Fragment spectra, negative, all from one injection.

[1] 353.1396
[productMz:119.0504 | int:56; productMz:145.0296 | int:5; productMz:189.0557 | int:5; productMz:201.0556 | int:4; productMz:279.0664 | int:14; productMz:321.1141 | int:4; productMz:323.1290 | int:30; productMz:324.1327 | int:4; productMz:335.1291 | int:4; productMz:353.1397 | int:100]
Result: Ion C21H21O5-, likely [M-H]- of C21H22O5; structure open. (p = 1.00). Collision energy 27.5.
Peak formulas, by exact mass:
m/z 119.0504 C8H7O-
m/z 145.0296 C9H5O2-
m/z 189.0557 C11H9O3-
m/z 201.0556 C12H9O3-
m/z 279.0664 C17H11O4- (C4H10O lost)
m/z 321.1141 C20H17O4- (CH4O lost)
m/z 323.1290 C20H19O4- (CH2O lost)
m/z 335.1291 C21H19O4- (H2O lost)
m/z 353.1397 C21H21O5- precursor

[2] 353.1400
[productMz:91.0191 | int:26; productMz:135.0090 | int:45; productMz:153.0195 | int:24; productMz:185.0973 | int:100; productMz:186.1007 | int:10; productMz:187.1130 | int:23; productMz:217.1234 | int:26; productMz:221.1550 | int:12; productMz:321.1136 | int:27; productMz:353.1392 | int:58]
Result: Ion C21H21O5-, likely [M-H]- of C21H22O5; structure open. (p = 0.84). Collision energy 27.5.
Peak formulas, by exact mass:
m/z 153.0195 C7H5O4-
m/z 185.0973 C13H13O-
m/z 187.1130 C13H15O-
m/z 217.1234 C14H17O2-
m/z 321.1136 C20H17O4- (CH4O lost)
m/z 353.1392 C21H21O5- precursor

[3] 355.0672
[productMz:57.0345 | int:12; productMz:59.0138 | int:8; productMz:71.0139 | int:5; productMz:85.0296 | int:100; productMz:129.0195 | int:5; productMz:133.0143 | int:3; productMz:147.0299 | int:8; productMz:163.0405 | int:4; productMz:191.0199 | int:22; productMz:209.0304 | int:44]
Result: Tentative: Coumaroyl + C6H9O8 (C15H16O10, [M-H]-), O=C(C=Cc1ccc(O)cc1)OC(C(=O)O)C(O)C(O)C(O)C(=O)O, or a close isomer. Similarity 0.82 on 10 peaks. Collision energy 27.5.
Peak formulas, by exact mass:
m/z 59.0138 C2H3O2-
m/z 71.0139 C3H3O2-
m/z 85.0296 C4H5O2-
m/z 147.0299 C5H7O5-
m/z 163.0405 C9H7O3-
m/z 191.0199 C6H7O7-
m/z 209.0304 C6H9O8-

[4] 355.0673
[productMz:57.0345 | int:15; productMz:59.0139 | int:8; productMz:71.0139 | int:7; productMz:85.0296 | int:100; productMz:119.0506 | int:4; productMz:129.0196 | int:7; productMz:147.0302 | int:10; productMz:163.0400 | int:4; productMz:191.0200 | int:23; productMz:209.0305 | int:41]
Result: C15H16O10, [M-H]-: Coumaroyl + C6H9O8 or an isomer (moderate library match). O=C(C=Cc1ccc(O)cc1)OC(C(=O)O)C(O)C(O)C(O)C(=O)O. Collision energy 27.5.
Peak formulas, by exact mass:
m/z 59.0139 C2H3O2-
m/z 71.0139 C3H3O2-
m/z 85.0296 C4H5O2-
m/z 147.0302 C5H7O5-
m/z 163.0400 C9H7O3-
m/z 191.0200 C6H7O7-
m/z 209.0305 C6H9O8-

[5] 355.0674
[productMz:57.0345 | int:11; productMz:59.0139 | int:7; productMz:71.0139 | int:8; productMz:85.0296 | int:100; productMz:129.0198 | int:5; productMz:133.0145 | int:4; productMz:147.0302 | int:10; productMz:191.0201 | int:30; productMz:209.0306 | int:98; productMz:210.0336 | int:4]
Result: Neutral formula C15H16O10 ([M-H]-); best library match Coumaroyl + C6H9O8, SMILES O=C(C=Cc1ccc(O)cc1)OC(C(=O)O)C(O)C(O)C(O)C(=O)O. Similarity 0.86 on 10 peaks. Collision energy 27.5.
Peak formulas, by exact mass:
m/z 59.0139 C2H3O2- acetate or sugar cross-ring ion
m/z 71.0139 C3H3O2-
m/z 85.0296 C4H5O2-
m/z 147.0302 C5H7O5-
m/z 191.0201 C6H7O7- (piece *C(C(=O)O)C(O)C(O)C(O)C(=O)O)
m/z 209.0306 C6H9O8- (piece *OC(C(=O)O)C(O)C(O)C(O)C(=O)O)

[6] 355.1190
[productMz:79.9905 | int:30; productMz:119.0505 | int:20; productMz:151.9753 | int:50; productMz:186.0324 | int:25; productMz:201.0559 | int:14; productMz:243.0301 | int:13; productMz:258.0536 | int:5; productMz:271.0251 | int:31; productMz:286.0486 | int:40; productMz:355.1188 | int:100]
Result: The ion is C20H19O6-. (p = 1.00). Collision energy 27.5.
Peak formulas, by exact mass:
m/z 79.9905 C4O2-•
m/z 119.0505 C8H7O-
m/z 186.0324 C11H6O3-•
m/z 201.0559 C12H9O3-
m/z 243.0301 C13H7O5-
m/z 286.0486 C15H10O6-•
m/z 355.1188 C20H19O6- precursor

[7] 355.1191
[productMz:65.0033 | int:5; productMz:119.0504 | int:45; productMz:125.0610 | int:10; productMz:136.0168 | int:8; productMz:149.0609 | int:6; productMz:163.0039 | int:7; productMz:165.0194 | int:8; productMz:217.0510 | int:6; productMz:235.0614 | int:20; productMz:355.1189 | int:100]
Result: The ion is C20H19O6-. (p = 1.00). Collision energy 27.5.
Peak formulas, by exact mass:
m/z 65.0033 C4HO-
m/z 119.0504 C8H7O-
m/z 125.0610 C7H9O2-
m/z 136.0168 C7H4O3-•
m/z 149.0609 C9H9O2-
m/z 165.0194 C8H5O4-
m/z 217.0510 C12H9O4-
m/z 235.0614 C12H11O5-
m/z 355.1189 C20H19O6- precursor

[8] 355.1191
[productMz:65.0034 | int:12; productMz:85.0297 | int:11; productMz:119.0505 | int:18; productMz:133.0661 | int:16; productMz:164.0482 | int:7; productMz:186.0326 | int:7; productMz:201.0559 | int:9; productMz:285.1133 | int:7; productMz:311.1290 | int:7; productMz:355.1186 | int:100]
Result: The ion is C20H19O6-. (p = 1.00). Collision energy 27.5.
Peak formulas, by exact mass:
m/z 65.0034 C4HO-
m/z 85.0297 C4H5O2-
m/z 119.0505 C8H7O-
m/z 133.0661 C9H9O-
m/z 164.0482 C9H8O3-•
m/z 186.0326 C11H6O3-•
m/z 201.0559 C12H9O3-
m/z 285.1133 C17H17O4- (C3H2O2 lost)
m/z 311.1290 C19H19O4- (CO2 lost)
m/z 355.1186 C20H19O6- precursor

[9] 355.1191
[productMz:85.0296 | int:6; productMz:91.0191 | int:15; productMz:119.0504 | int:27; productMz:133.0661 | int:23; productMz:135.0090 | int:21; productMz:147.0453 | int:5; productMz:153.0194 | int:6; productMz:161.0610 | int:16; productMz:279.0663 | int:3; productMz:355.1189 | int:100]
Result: The ion is C20H19O6-. (p = 1.00). Collision energy 27.5.
Peak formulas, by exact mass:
m/z 85.0296 C4H5O2-
m/z 119.0504 C8H7O-
m/z 133.0661 C9H9O-
m/z 147.0453 C9H7O2-
m/z 153.0194 C7H5O4-
m/z 161.0610 C10H9O2-
m/z 279.0663 C17H11O4- (C3H8O2 lost)
m/z 355.1189 C20H19O6- precursor

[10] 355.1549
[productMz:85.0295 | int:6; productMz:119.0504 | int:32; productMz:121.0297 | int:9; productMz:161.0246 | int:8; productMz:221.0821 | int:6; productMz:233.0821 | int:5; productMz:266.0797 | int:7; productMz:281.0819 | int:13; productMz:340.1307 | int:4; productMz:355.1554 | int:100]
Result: Ion C21H23O5-, likely [M-H]- of C21H24O5; structure open. (p = 0.78). Collision energy 27.5.
Peak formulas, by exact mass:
m/z 85.0295 C4H5O2-
m/z 119.0504 C8H7O-
m/z 121.0297 C7H5O2-
m/z 161.0246 C9H5O3-
m/z 221.0821 C12H13O4-
m/z 233.0821 C13H13O4-
m/z 281.0819 C17H13O4- (C4H10O lost)
m/z 355.1554 C21H23O5- precursor

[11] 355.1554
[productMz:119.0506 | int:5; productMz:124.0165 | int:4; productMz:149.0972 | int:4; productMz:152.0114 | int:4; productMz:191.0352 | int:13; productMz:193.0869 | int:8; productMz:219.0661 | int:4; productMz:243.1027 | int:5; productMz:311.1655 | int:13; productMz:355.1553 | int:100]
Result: Ion C21H23O5-, likely [M-H]- of C21H24O5; structure open. (p = 0.99). Collision energy 27.5.
Possible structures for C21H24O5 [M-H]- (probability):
COc1ccc(CCC(=O)c2c(O)cc(O)c(CC=C(C)C)c2O)cc1 (in silico) 0.23
something else 0.77
Peak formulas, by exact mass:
m/z 119.0506 C8H7O-
m/z 124.0165 C6H4O3-•
m/z 149.0972 C10H13O-
m/z 152.0114 C7H4O4-•
m/z 191.0352 C10H7O4-
m/z 193.0869 C11H13O3-
m/z 219.0661 C12H11O4-
m/z 243.1027 C15H15O3-
m/z 311.1655 C20H23O3- (CO2 lost)
m/z 355.1553 C21H23O5- precursor

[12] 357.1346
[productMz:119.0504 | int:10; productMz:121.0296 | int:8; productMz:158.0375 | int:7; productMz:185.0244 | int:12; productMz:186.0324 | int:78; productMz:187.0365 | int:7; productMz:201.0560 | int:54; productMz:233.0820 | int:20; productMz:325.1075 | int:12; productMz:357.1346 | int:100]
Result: Ion C20H21O6-, likely [M-H]- of C20H22O6; structure open. (p = 0.99). Collision energy 27.5.
Peak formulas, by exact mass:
m/z 119.0504 C8H7O-
m/z 121.0296 C7H5O2-
m/z 186.0324 C11H6O3-•
m/z 201.0560 C12H9O3-
m/z 233.0820 C13H13O4-
m/z 357.1346 C20H21O6- precursor

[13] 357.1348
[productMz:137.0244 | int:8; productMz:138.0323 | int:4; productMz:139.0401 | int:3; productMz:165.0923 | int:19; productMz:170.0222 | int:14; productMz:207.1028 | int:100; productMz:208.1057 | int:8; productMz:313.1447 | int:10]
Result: Ion C20H21O6-, likely [M-H]- of C20H22O6; structure open. (p = 0.98). Collision energy 27.5.
Peak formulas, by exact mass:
m/z 137.0244 C7H5O3-
m/z 165.0923 C10H13O2-
m/z 170.0222 C7H6O5-•
m/z 207.1028 C12H15O3-
m/z 313.1447 C19H21O4- (CO2 lost)

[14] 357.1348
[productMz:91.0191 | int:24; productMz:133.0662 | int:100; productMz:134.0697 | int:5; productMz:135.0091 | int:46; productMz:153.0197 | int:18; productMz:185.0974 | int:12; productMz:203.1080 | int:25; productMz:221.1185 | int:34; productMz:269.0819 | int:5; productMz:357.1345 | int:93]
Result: The ion is C20H21O6-. (p = 1.00). Collision energy 27.5.
Peak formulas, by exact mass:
m/z 133.0662 C9H9O-
m/z 153.0197 C7H5O4-
m/z 185.0974 C13H13O-
m/z 203.1080 C13H15O2-
m/z 221.1185 C13H17O3-
m/z 269.0819 C16H13O4- (C4H8O2 lost)
m/z 357.1345 C20H21O6- precursor

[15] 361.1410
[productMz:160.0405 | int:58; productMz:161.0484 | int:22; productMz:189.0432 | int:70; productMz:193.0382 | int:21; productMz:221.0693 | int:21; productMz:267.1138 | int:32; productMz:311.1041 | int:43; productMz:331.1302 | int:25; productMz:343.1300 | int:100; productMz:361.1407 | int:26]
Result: Ion C18H21N2O6-, likely [M-H]- of C18H22N2O6; structure open. (p = 0.93). Collision energy 27.5.
Peak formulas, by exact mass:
m/z 160.0405 C9H6NO2-
m/z 161.0484 C9H7NO2-•
m/z 189.0432 C10H7NO3-•
m/z 193.0382 C9H7NO4-•
m/z 221.0693 C11H11NO4-•
m/z 267.1138 C16H15N2O2- (C2H6O4 lost)
m/z 311.1041 C17H15N2O4- (CH6O2 lost)
m/z 331.1302 C17H19N2O5- (CH2O lost)
m/z 343.1300 C18H19N2O5- (H2O lost)
m/z 361.1407 C18H21N2O6- precursor

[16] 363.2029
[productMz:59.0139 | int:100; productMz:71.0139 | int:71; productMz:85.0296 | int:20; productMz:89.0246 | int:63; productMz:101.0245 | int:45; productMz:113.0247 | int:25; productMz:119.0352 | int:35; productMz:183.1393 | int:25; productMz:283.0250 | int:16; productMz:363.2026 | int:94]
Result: Ion C17H31O8-, likely [M-H]- of C17H32O8; structure open. (p = 0.99). Collision energy 27.5.
Possible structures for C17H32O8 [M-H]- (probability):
CCCCCC(CCCCC(=O)O)OC1OC(CO)C(O)C(O)C1O (in silico) 0.09
CCCCC(CCCCCC(=O)O)OC1OC(CO)C(O)C(O)C1O (in silico) 0.06
something else 0.85
Peak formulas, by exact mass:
m/z 59.0139 C2H3O2-
m/z 71.0139 C3H3O2-
m/z 85.0296 C4H5O2-
m/z 89.0246 C3H5O3-
m/z 101.0245 C4H5O3-
m/z 113.0247 C5H5O3-
m/z 119.0352 C4H7O4-
m/z 183.1393 C11H19O2-
m/z 363.2026 C17H31O8- precursor

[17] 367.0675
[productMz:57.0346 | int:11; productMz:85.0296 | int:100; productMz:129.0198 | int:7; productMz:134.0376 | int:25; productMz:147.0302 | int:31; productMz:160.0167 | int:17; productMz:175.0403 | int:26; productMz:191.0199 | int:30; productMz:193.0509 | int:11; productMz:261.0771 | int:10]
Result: The ion is C16H15O10-. (p = 1.00). Collision energy 27.5.
Peak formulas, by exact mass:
m/z 57.0346 C3H5O-
m/z 85.0296 C4H5O2-
m/z 129.0198 C5H5O4-
m/z 134.0376 C8H6O2-•
m/z 147.0302 C5H7O5-
m/z 175.0403 C10H7O3-
m/z 191.0199 C6H7O7-
m/z 193.0509 C10H9O4-
m/z 261.0771 C14H13O5-

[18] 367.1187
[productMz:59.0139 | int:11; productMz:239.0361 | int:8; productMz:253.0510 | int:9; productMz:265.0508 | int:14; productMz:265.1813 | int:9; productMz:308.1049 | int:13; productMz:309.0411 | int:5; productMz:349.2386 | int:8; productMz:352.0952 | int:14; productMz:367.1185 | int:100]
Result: The ion is C21H19O6-. (p = 1.00). Collision energy 27.5.
Peak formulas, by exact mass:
m/z 59.0139 C2H3O2-
m/z 253.0510 C15H9O4-
m/z 265.0508 C16H9O4-
m/z 309.0411 C17H9O6- (C4H10 lost)
m/z 352.0952 C20H16O6-•
m/z 367.1185 C21H19O6- precursor

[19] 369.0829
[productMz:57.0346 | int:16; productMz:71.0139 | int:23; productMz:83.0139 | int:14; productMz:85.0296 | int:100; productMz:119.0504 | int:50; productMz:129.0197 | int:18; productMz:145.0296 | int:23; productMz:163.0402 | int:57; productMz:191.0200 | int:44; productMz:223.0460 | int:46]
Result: The ion is C16H17O10-. (p = 1.00). Collision energy 27.5.
Peak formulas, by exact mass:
m/z 57.0346 C3H5O-
m/z 71.0139 C3H3O2-
m/z 83.0139 C4H3O2-
m/z 85.0296 C4H5O2-
m/z 119.0504 C8H7O-
m/z 129.0197 C5H5O4-
m/z 145.0296 C9H5O2-
m/z 163.0402 C9H7O3-
m/z 191.0200 C6H7O7-
m/z 223.0460 C7H11O8-

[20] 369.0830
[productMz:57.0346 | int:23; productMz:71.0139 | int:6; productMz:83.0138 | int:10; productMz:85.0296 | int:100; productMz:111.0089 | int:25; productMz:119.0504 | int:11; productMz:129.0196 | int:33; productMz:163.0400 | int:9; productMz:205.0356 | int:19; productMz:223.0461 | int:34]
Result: Ion C16H17O10-, likely [M-H]- of C16H18O10; structure open. (p = 1.00). Collision energy 27.5.
Possible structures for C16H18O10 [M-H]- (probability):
COC(C(O)C(=O)O)C(O)C(OC(=O)C=Cc1ccc(O)cc1)C(=O)O (in silico) 0.09
COC(C(OC(=O)C=Cc1ccc(O)cc1)C(=O)O)C(O)C(O)C(=O)O (in silico) 0.04
something else 0.87
Peak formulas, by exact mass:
m/z 57.0346 C3H5O-
m/z 71.0139 C3H3O2-
m/z 83.0138 C4H3O2-
m/z 85.0296 C4H5O2-
m/z 111.0089 C5H3O3-
m/z 119.0504 C8H7O-
m/z 129.0196 C5H5O4-
m/z 163.0400 C9H7O3-
m/z 205.0356 C7H9O7-
m/z 223.0461 C7H11O8-

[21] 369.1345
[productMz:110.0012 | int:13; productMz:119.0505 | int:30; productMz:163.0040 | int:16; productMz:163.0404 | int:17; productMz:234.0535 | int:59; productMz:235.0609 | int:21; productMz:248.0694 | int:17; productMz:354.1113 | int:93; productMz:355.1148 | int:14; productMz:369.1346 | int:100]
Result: Ion C21H21O6-, likely [M-H]- of C21H22O6; structure open. (p = 0.99). Collision energy 27.5.
Possible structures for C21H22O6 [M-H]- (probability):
COc1c(O)c(CC=C(C)C)c2c(c1O)C(=O)CC(c1ccc(O)cc1)O2 (in silico) 0.13
COc1c(O)c(CC=C(C)C)c(O)c2c1OC(c1ccc(O)cc1)CC2=O (in silico) 0.07
something else 0.80
Peak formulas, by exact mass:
m/z 119.0505 C8H7O-
m/z 163.0404 C9H7O3-
m/z 234.0535 C12H10O5-•
m/z 235.0609 C12H11O5-
m/z 248.0694 C13H12O5-•
m/z 354.1113 C20H18O6-•
m/z 369.1346 C21H21O6- precursor

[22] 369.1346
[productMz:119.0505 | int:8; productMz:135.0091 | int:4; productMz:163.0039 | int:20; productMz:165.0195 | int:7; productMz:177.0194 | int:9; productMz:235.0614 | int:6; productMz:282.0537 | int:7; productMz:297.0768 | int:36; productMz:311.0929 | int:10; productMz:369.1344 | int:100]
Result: Ion C21H21O6-, likely [M-H]- of C21H22O6; structure open. (p = 0.98). Collision energy 27.5.
Peak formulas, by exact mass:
m/z 119.0505 C8H7O-
m/z 165.0195 C8H5O4-
m/z 177.0194 C9H5O4-
m/z 235.0614 C12H11O5-
m/z 282.0537 C16H10O5-•
m/z 297.0768 C17H13O5- (C4H8O lost)
m/z 311.0929 C18H15O5- (C3H6O lost)
m/z 369.1344 C21H21O6- precursor

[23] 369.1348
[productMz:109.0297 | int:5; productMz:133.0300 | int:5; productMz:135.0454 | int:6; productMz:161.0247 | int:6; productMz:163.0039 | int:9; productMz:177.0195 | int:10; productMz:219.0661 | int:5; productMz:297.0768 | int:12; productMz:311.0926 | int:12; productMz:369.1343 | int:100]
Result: Ion C21H21O6-, likely [M-H]- of C21H22O6; structure open. (p = 0.97). Collision energy 27.5.
Peak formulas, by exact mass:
m/z 109.0297 C6H5O2-
m/z 133.0300 C8H5O2-
m/z 135.0454 C8H7O2-
m/z 161.0247 C9H5O3-
m/z 177.0195 C9H5O4-
m/z 219.0661 C12H11O4-
m/z 297.0768 C17H13O5- (C4H8O lost)
m/z 311.0926 C18H15O5- (C3H6O lost)
m/z 369.1343 C21H21O6- precursor

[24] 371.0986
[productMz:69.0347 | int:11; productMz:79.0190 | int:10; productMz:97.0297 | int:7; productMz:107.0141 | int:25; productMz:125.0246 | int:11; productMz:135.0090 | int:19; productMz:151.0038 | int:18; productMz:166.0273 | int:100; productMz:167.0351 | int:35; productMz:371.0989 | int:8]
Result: Ion C16H19O10-, likely [M-H]- of C16H20O10; structure open. (p = 0.99). Collision energy 27.5.
Possible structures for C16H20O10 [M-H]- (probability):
COC(=O)c1cc(OC2OC(COC(C)=O)C(O)C(O)C2O)ccc1O (in silico) 0.13
COC(=O)c1cc(O)ccc1OC1OC(COC(C)=O)C(O)C(O)C1O (in silico) 0.04
something else 0.83
Peak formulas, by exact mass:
m/z 69.0347 C4H5O-
m/z 79.0190 C5H3O-
m/z 97.0297 C5H5O2-
m/z 125.0246 C6H5O3-
m/z 166.0273 C8H6O4-•
m/z 167.0351 C8H7O4-
m/z 371.0989 C16H19O10- precursor

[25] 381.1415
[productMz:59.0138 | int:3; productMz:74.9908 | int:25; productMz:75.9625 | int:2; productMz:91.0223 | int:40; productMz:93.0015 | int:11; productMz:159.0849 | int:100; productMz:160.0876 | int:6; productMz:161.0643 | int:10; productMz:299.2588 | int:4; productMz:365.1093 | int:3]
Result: Unknown. Collision energy 27.5.

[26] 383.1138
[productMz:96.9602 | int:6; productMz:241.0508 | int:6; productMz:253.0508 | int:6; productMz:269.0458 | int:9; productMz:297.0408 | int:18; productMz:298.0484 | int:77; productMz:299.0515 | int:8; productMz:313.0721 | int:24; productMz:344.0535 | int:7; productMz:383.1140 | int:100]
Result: Ion C21H19O7-, likely [M-H]- of C21H20O7; structure open. (p = 0.97). Collision energy 27.5.
Peak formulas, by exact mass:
m/z 241.0508 C14H9O4-
m/z 253.0508 C15H9O4-
m/z 269.0458 C15H9O5-
m/z 297.0408 C16H9O6- (C5H10O lost)
m/z 298.0484 C16H10O6-•
m/z 313.0721 C17H13O6- (C4H6O lost)
m/z 383.1140 C21H19O7- precursor

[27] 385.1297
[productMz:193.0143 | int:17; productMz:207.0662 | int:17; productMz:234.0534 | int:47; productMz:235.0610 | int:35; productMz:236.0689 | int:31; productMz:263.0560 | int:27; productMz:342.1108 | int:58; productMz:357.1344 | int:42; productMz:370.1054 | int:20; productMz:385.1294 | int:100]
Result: Ion C21H21O7-, likely [M-H]- of C21H22O7; structure open. (p = 0.99). Collision energy 27.5.
Possible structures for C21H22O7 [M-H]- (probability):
Floranol, COc1c(O)c(CC=C(C)C)c2c(c1O)C(=O)C(O)C(c1ccccc1O)O2 0.17
COc1c(O)c(CC=C(C)C)c2c(c1O)C(=O)C(O)C(c1ccc(O)cc1)O2 (in silico) 0.13
something else 0.70
Peak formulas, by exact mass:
m/z 193.0143 C9H5O5-
m/z 207.0662 C11H11O4-
m/z 234.0534 C12H10O5-•
m/z 235.0610 C12H11O5-
m/z 236.0689 C12H12O5-•
m/z 263.0560 C13H11O6-
m/z 342.1108 C19H18O6-•
m/z 357.1344 C20H21O6- (CO lost)
m/z 370.1054 C20H18O7-•
m/z 385.1294 C21H21O7- precursor

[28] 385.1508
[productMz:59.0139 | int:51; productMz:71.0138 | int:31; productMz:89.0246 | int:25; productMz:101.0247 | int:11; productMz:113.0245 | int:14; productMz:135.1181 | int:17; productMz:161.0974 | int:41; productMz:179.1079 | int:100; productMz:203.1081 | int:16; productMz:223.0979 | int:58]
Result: Ion C18H25O9-, likely [M-H]- of C18H26O9; structure open. (p = 0.97). Collision energy 27.5.
Peak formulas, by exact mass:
m/z 59.0139 C2H3O2-
m/z 71.0138 C3H3O2-
m/z 89.0246 C3H5O3-
m/z 101.0247 C4H5O3-
m/z 113.0245 C5H5O3-
m/z 135.1181 C10H15-
m/z 161.0974 C11H13O-
m/z 179.1079 C11H15O2-
m/z 203.1081 C13H15O2-
m/z 223.0979 C12H15O4-

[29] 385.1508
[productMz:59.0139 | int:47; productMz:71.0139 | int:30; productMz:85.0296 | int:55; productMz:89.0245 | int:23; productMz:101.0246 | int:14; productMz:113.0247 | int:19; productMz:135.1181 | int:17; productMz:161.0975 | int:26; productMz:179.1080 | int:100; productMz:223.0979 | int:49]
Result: Ion C18H25O9-, likely [M-H]- of C18H26O9; structure open. (p = 0.94). Collision energy 27.5.
Peak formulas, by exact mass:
m/z 59.0139 C2H3O2-
m/z 71.0139 C3H3O2-
m/z 85.0296 C4H5O2-
m/z 89.0245 C3H5O3-
m/z 101.0246 C4H5O3-
m/z 113.0247 C5H5O3-
m/z 135.1181 C10H15-
m/z 161.0975 C11H13O-
m/z 179.1080 C11H15O2-
m/z 223.0979 C12H15O4-

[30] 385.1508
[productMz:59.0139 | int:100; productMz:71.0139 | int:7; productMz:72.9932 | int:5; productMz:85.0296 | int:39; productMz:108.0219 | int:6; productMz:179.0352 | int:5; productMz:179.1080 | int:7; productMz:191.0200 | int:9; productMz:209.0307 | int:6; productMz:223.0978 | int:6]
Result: Ion C18H25O9-, likely [M-H]- of C18H26O9; structure open. (p = 0.93). Collision energy 27.5.
Peak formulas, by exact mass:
m/z 59.0139 C2H3O2-
m/z 71.0139 C3H3O2-
m/z 72.9932 C2HO3-
m/z 85.0296 C4H5O2-
m/z 179.0352 C9H7O4-
m/z 179.1080 C11H15O2-
m/z 191.0200 C6H7O7-
m/z 209.0307 C6H9O8-
m/z 223.0978 C12H15O4-

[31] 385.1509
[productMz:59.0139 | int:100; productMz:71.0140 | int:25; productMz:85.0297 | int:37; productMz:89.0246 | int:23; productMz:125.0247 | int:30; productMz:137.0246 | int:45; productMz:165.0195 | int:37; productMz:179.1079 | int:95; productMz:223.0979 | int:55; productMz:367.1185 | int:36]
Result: Ion C18H25O9-, likely [M-H]- of C18H26O9; structure open. (p = 0.96). Collision energy 27.5.
Peak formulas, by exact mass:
m/z 59.0139 C2H3O2-
m/z 71.0140 C3H3O2-
m/z 85.0297 C4H5O2-
m/z 89.0246 C3H5O3-
m/z 125.0247 C6H5O3-
m/z 137.0246 C7H5O3-
m/z 165.0195 C8H5O4-
m/z 179.1079 C11H15O2-
m/z 223.0979 C12H15O4-

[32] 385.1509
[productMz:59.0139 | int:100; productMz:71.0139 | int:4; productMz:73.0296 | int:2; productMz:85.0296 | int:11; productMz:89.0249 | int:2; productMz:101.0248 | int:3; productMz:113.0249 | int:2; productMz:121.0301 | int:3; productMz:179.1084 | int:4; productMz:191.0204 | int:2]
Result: The ion is C18H25O9-. (p = 0.98). Collision energy 27.5.
Peak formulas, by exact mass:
m/z 59.0139 C2H3O2-
m/z 71.0139 C3H3O2-
m/z 85.0296 C4H5O2-

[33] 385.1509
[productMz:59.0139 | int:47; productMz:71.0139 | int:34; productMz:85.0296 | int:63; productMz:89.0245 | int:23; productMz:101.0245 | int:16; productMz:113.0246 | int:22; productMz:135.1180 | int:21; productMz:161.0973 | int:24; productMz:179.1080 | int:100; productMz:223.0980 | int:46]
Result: Ion C18H25O9-, likely [M-H]- of C18H26O9; structure open. (p = 0.94). Collision energy 27.5.
Peak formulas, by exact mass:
m/z 59.0139 C2H3O2-
m/z 71.0139 C3H3O2-
m/z 85.0296 C4H5O2-
m/z 89.0245 C3H5O3-
m/z 101.0245 C4H5O3-
m/z 113.0246 C5H5O3-
m/z 135.1180 C10H15-
m/z 161.0973 C11H13O-
m/z 179.1080 C11H15O2-
m/z 223.0980 C12H15O4-

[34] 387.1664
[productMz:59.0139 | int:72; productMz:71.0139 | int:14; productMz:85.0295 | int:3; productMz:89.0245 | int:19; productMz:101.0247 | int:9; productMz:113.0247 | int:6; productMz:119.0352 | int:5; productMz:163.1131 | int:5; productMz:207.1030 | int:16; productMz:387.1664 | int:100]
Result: Ion C18H27O9-, likely [M-H]- of C18H28O9; structure open. (p = 0.99). Collision energy 27.5.
Possible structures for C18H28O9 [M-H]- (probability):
12:4+3O fatty acyl hexoside, O=C(O)CC1CCC(=O)C1CC=CCCOC1OC(CO)C(O)C(O)C1O 0.30
CC=CC(CC1C(=O)CCC1CC(=O)O)OC1OC(CO)C(O)C(O)C1O 0.07
beta-Glucopyranosyl-11-hydroxyjasmonic acid, CC(C=CCC1C(=O)CCC1CC(=O)O)OC1OC(CO)C(O)C(O)C1O 0.05
O=C(O)CC1CCC(=O)C1CC=CCCOC1C(CO)OC(O)C(O)C1O 0.04
CCC=CCC1C(=O)CC(OC2OC(CO)C(O)C(O)C2O)C1CC(=O)O 0.04
something else 0.50
Peak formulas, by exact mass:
m/z 59.0139 C2H3O2-
m/z 71.0139 C3H3O2-
m/z 85.0295 C4H5O2-
m/z 89.0245 C3H5O3-
m/z 101.0247 C4H5O3-
m/z 113.0247 C5H5O3-
m/z 119.0352 C4H7O4-
m/z 163.1131 C11H15O-
m/z 207.1030 C12H15O3-
m/z 387.1664 C18H27O9- precursor

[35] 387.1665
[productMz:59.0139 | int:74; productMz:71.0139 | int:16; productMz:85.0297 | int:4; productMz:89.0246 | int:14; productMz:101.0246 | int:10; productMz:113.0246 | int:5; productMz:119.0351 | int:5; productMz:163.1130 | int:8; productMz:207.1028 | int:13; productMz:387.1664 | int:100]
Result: Ion C18H27O9-, likely [M-H]- of C18H28O9; structure open. (p = 0.99). Collision energy 27.5.
Possible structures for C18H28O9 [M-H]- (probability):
12:4+3O fatty acyl hexoside, O=C(O)CC1CCC(=O)C1CC=CCCOC1OC(CO)C(O)C(O)C1O 0.30
CC=CC(CC1C(=O)CCC1CC(=O)O)OC1OC(CO)C(O)C(O)C1O 0.07
beta-Glucopyranosyl-11-hydroxyjasmonic acid, CC(C=CCC1C(=O)CCC1CC(=O)O)OC1OC(CO)C(O)C(O)C1O 0.05
O=C(O)CC1CCC(=O)C1CC=CCCOC1C(CO)OC(O)C(O)C1O 0.04
CCC=CCC1C(=O)CC(OC2OC(CO)C(O)C(O)C2O)C1CC(=O)O 0.04
something else 0.50
Peak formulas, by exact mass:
m/z 59.0139 C2H3O2-
m/z 71.0139 C3H3O2-
m/z 85.0297 C4H5O2-
m/z 89.0246 C3H5O3-
m/z 101.0246 C4H5O3-
m/z 113.0246 C5H5O3-
m/z 119.0351 C4H7O4-
m/z 163.1130 C11H15O-
m/z 207.1028 C12H15O3-
m/z 387.1664 C18H27O9- precursor

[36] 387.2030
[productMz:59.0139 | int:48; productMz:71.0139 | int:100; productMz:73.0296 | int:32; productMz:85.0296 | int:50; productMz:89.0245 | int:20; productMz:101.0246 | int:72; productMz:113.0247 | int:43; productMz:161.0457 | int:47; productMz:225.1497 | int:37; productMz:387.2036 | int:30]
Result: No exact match. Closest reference: a known compound, CC(O)C=CC1C(C)C(OC2OC(CO)C(O)C(O)C2O)C(O)CC1(C)C ([M-H]- 389.2181), shifted by -2.0157 (-H2). 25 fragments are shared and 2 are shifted. So [M-H]- of C19H32O8. Treat the relationship as a lead only. Collision energy 27.5.
Peak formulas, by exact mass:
m/z 59.0139 C2H3O2-
m/z 71.0139 C3H3O2-
m/z 73.0296 C3H5O2-
m/z 85.0296 C4H5O2-
m/z 89.0245 C3H5O3-
m/z 101.0246 C4H5O3-
m/z 113.0247 C5H5O3-
m/z 161.0457 C6H9O5-
m/z 225.1497 C13H21O3-
m/z 387.2036 C19H31O8- precursor

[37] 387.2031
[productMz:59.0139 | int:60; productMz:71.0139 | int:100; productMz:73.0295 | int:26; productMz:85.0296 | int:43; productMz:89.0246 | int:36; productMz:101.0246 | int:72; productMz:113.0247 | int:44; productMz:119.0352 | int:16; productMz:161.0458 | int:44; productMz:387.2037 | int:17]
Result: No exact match. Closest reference: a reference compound, CC(O)C=CC1C(C)C(OC2OC(CO)C(O)C(O)C2O)C(O)CC1(C)C ([M-H]- 389.2181), shifted by -2.0157 (-H2). 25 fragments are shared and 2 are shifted. So [M-H]- of C19H32O8. The link is tentative. Collision energy 27.5.
Peak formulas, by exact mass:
m/z 59.0139 C2H3O2-
m/z 71.0139 C3H3O2-
m/z 73.0295 C3H5O2-
m/z 85.0296 C4H5O2-
m/z 89.0246 C3H5O3-
m/z 101.0246 C4H5O3-
m/z 113.0247 C5H5O3-
m/z 119.0352 C4H7O4-
m/z 161.0458 C6H9O5-
m/z 387.2037 C19H31O8- precursor

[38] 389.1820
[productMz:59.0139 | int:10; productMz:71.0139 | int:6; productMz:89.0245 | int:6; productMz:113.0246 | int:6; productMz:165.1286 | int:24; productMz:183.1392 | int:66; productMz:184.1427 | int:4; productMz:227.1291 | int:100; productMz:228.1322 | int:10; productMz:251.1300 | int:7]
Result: Ion C18H29O9-, likely [M-H]- of C18H30O9; structure open. (p = 0.99). Collision energy 27.5.
Peak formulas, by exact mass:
m/z 59.0139 C2H3O2-
m/z 71.0139 C3H3O2-
m/z 89.0245 C3H5O3-
m/z 113.0246 C5H5O3-
m/z 165.1286 C11H17O-
m/z 183.1392 C11H19O2-
m/z 227.1291 C12H19O4-
m/z 251.1300 C14H19O4-

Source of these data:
Source given for the study: Rhynchosia volubilis
Mass spectrometer: Q Exactive
Data set: Reference metabolome of Rhynchosia volubilis, several tissues, redundant spectra removed
